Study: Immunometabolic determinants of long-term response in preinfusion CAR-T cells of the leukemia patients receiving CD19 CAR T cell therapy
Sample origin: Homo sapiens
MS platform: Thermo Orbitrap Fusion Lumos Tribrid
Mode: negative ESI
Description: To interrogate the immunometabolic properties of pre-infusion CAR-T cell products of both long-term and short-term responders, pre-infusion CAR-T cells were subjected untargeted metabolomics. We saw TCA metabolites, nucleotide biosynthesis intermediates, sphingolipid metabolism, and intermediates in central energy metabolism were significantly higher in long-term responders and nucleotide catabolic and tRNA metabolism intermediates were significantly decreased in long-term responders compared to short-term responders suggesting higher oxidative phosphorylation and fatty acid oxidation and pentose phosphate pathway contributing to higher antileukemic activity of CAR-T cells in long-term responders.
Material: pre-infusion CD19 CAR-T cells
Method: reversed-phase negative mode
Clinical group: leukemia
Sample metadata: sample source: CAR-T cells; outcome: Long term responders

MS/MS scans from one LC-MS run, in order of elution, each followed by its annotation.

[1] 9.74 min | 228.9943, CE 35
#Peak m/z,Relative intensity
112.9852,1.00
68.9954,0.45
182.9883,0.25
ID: Ion formula C4H3F6O4-; adduct and structure open. Likely class: Organooxygen compounds.
Peaks: m/z 68.9954 CF3-; m/z 112.9852 C2F3O2-; m/z 182.9883 C3HF6O2- (loss of CH2O2)

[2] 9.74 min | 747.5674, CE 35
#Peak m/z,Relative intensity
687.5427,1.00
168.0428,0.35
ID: SM 34:1;O2, C39H79N2O6P, [M+HCOO]-; sphingomyelin by its class-specific fragments.
Peaks: m/z 168.0428 C4H11NO4P-; m/z 687.5427 C38H76N2O6P- (loss of C2H4O2)

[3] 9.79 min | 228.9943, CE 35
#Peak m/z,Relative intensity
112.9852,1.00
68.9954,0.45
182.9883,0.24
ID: Ion formula C4H3F6O4-; adduct and structure open. Likely class: Organooxygen compounds.
Peaks: m/z 68.9954 CF3-; m/z 112.9852 C2F3O2-; m/z 182.9883 C3HF6O2- (loss of CH2O2)

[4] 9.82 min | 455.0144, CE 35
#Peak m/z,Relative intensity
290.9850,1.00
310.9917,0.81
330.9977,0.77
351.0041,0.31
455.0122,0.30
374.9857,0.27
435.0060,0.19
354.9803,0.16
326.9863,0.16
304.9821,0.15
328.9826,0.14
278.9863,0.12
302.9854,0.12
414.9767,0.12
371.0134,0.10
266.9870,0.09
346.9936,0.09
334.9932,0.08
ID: No confident match or formula.

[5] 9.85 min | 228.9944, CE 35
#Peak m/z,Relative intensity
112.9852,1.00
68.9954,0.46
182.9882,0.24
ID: Ion formula C4H3F6O4-; adduct and structure open. Likely class: Organooxygen compounds.
Peaks: m/z 68.9954 CF3-; m/z 112.9852 C2F3O2-; m/z 182.9882 C3HF6O2- (loss of CH2O2)

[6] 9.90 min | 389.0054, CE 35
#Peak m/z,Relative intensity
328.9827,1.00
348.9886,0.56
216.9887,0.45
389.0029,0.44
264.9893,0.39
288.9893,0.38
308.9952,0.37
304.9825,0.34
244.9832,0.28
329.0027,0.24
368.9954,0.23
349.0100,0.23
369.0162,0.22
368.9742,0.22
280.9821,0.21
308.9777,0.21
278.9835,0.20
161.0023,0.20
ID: Unknown.

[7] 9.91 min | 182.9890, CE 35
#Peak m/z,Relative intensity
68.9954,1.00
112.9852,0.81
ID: Ion formula C3HF6O2-; adduct and structure open.
Peaks: m/z 68.9954 CF3-; m/z 112.9852 C2F3O2- (loss of CHF3)

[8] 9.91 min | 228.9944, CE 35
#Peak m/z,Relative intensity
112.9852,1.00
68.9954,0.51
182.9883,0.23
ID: Ion formula C4H3F6O4-; adduct and structure open. Likely class: Organooxygen compounds.
Peaks: m/z 68.9954 CF3-; m/z 112.9852 C2F3O2-; m/z 182.9883 C3HF6O2- (loss of CH2O2)
